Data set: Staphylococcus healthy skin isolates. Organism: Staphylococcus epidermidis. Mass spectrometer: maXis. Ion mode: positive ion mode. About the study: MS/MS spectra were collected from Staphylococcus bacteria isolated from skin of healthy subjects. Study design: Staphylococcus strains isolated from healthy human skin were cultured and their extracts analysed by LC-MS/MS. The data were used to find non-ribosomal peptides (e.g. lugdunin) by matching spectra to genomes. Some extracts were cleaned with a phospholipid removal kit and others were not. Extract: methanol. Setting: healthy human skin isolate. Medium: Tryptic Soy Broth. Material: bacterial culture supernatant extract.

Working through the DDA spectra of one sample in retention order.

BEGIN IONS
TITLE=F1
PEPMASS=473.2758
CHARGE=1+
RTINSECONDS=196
473.2777 259 precursor
471.2619 180
425.2656 50
424.2658 314
423.2628 999 C21H35N4O5+
423.1536 51
362.1749 54 C23H24NO3+
342.1522 54
340.1547 65 C20H22NO4+
332.2021 48 C23H26NO+
311.1738 44
310.1752 233 C15H24N3O4+
244.1326 98 C15H18NO2+
233.1429 47
230.1550 168
230.1113 85 C9H16N3O4+
229.1538 888 C11H21N2O3+
229.0675 62
219.1454 46 C8H19N4O3+
217.1380 121
215.1362 355 C10H19N2O3+
213.1584 51 C11H21N2O2+
213.1266 54 C15H17O+
211.1411 65 C6H19N4O4+
211.0926 52
209.1324 142 C16H17+
199.1101 55
193.1010 111 C15H13+
181.1336 92 C10H17N2O+
171.1095 47
169.1348 45 C9H17N2O+
165.1026 129 C9H13N2O+
155.1089 47
148.0600 54 C5H10NO4+
147.0752 53 C5H11N2O3+
116.0684 280
END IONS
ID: Ion C25H37N4O5+, likely [M+H]+ of C25H36N4O5; structure open. Likely class: Polypeptides.
Candidates for C25H36N4O5 [M+H]+, with the chance of each: 0.06 CCC(C)C(NC(=O)C1CCCN1C(=O)C(Cc1ccccc1)NC(=O)C1CCCN1)C(=O)O (in silico); 0.03 CC(C)CC(NC(=O)C1CCCN1C(=O)C(Cc1ccccc1)NC(=O)C1CCCN1)C(=O)O (in silico); 0.03 CCC(C)C(NC(=O)C1CCCN1C(=O)C1CCCN1C(=O)C(N)Cc1ccccc1)C(=O)O (in silico); 0.88 something else

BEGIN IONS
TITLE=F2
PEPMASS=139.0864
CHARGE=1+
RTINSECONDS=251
139.0872 999 precursor
121.0767 380 C7H9N2+
121.0477 63
110.0851 108
END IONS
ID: Ion C7H11N2O+, likely [M+H]+ of C7H10N2O; structure open.
Candidates for C7H10N2O [M+H]+, with the chance of each: 0.08 (5-cyclopropyl-1H-imidazol-2-yl)methanol, OCc1ncc(C2CC2)[nH]1; 0.05 (2-cyclopropyl-1H-imidazol-5-yl)methanol, OCc1cnc(C2CC2)[nH]1; 0.87 something else

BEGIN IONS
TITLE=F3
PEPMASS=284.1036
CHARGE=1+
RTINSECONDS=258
284.1027 999 precursor
266.0931 38 C15H12N3O2+
241.1029 26
240.1102 29 C14H14N3O+
239.1044 27
239.0779 57
238.0988 431 C14H12N3O+
215.0758 23
214.0596 57 C11H8N3O2+
213.0663 316 C12H9N2O2+
199.1724 34
196.1398 33
195.0557 22 C12H7N2O+
194.0628 33
186.0739 68
185.0722 303 C11H9N2O+
169.0726 25
167.1621 22
167.0604 393 C11H7N2+
164.0696 48 C9H10NO2+
111.0448 23 C6H7O2+
110.0755 44
END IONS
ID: Ion C15H14N3O3+, likely [M+H]+ of C15H13N3O3; structure open.
Candidates for C15H13N3O3 [M+H]+, with the chance of each: 0.29 2-(9H-pyrido[3,4-b]indole-3-carbonylamino)propanoic acid, CC(NC(=O)c1cc2c(cn1)[nH]c1ccccc12)C(=O)O; 0.15 CC(NC(=O)c1nccc2c1[nH]c1ccccc12)C(=O)O (in silico); 0.56 something else

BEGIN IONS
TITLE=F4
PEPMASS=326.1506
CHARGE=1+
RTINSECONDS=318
326.1500 999 precursor
281.1487 86
280.1453 408 C17H18N3O+
262.1339 29 C17H16N3+
213.0646 80 C12H9N2O2+
212.0824 44 C12H10N3O+
195.0582 16
185.0725 157 C11H9N2O+
167.0610 101 C11H7N2+
END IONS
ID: Ion C18H20N3O3+, likely [M+H]+ of C18H19N3O3; structure open.
Candidates for C18H19N3O3 [M+H]+, with the chance of each: 0.12 CCC(C)C(NC(=O)c1cc2c(cn1)[nH]c1ccccc12)C(=O)O; 0.09 CCC(C)C(NC(=O)c1nccc2c1[nH]c1ccccc12)C(=O)O (in silico); 0.05 CC(C)CC(NC(=O)c1cc2c(cn1)[nH]c1ccccc12)C(=O)O; 0.74 something else

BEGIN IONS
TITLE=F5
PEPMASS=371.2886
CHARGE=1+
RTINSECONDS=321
371.2888 999 precursor
359.2440 30
354.2834 40
353.2837 264
312.1218 28
311.2715 52 C18H35N2O2+
290.1098 36
236.1224 29
195.0618 31
178.0647 29
176.1103 115
175.1083 925 C7H15N2O3+
175.0686 29
129.1034 96 C6H13N2O+
115.0853 42 C5H11N2O+
113.0776 29
112.0774 342 C6H10NO+
END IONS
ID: Ion C20H39N2O4+, likely [M+H]+ of C20H38N2O4; structure open. Likely class: Carboxylic acids and derivatives.
Candidates for C20H38N2O4 [M+H]+, with the chance of each: 0.15 CCCCCCCCCCCCC(=O)NC(CCCNC(C)=O)C(=O)O (in silico); 0.07 CCCCCCCCCCCCC(=O)NCCCC(NC(C)=O)C(=O)O (in silico); 0.78 something else

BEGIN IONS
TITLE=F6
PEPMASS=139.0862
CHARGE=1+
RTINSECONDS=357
139.0870 999 precursor
121.0753 525 C7H9N2+
120.0460 133
95.0487 196 C6H7O+
END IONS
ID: Ion C7H11N2O+, likely [M+H]+ of C7H10N2O; structure open.
Candidates for C7H10N2O [M+H]+, with the chance of each: 0.37 (5-cyclopropyl-1H-imidazol-2-yl)methanol, OCc1ncc(C2CC2)[nH]1; 0.10 2,3,3a,4-tetrahydro-1H-indazol-4-ol, OC1C=CC=C2NNCC21; 0.08 5,6-diaminobicyclo[2.2.1]hepta-2,4-dien-1-ol, NC1=C2C=CC(O)(C2)C1N; 0.06 (3-amino-5-methyl-2-pyridinyl)methanol, Cc1cnc(CO)c(N)c1; 0.39 something else

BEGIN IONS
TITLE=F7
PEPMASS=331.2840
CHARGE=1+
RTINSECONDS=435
331.2824 51 precursor
315.2839 46
314.2841 210
313.2730 999 C19H37O3+
313.2106 115
311.0249 57
308.9052 53
275.2022 44
257.2595 96
240.2363 64
240.2121 50
239.2319 499
222.2250 48
155.1804 51 C11H23+
149.8089 43
112.1178 68
107.9723 56
97.0984 117
95.0905 116
95.0759 47
END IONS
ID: Ion C19H39O4+, likely [M+H]+ of C19H38O4; structure open.

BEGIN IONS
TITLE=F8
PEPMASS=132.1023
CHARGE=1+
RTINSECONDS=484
132.1024 999 precursor
121.9661 132
86.8885 30
86.0963 280 C5H12N+
END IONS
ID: Ion C6H14NO2+, likely [M+H]+ of C6H13NO2; structure open. Likely class: Carboxylic acids and derivatives.
Candidates for C6H13NO2 [M+H]+, with the chance of each: 0.30 Isoleucine, CCC(C)C(N)C(=O)O; 0.05 Leucine, CC(C)CC(N)C(=O)O; 0.65 something else
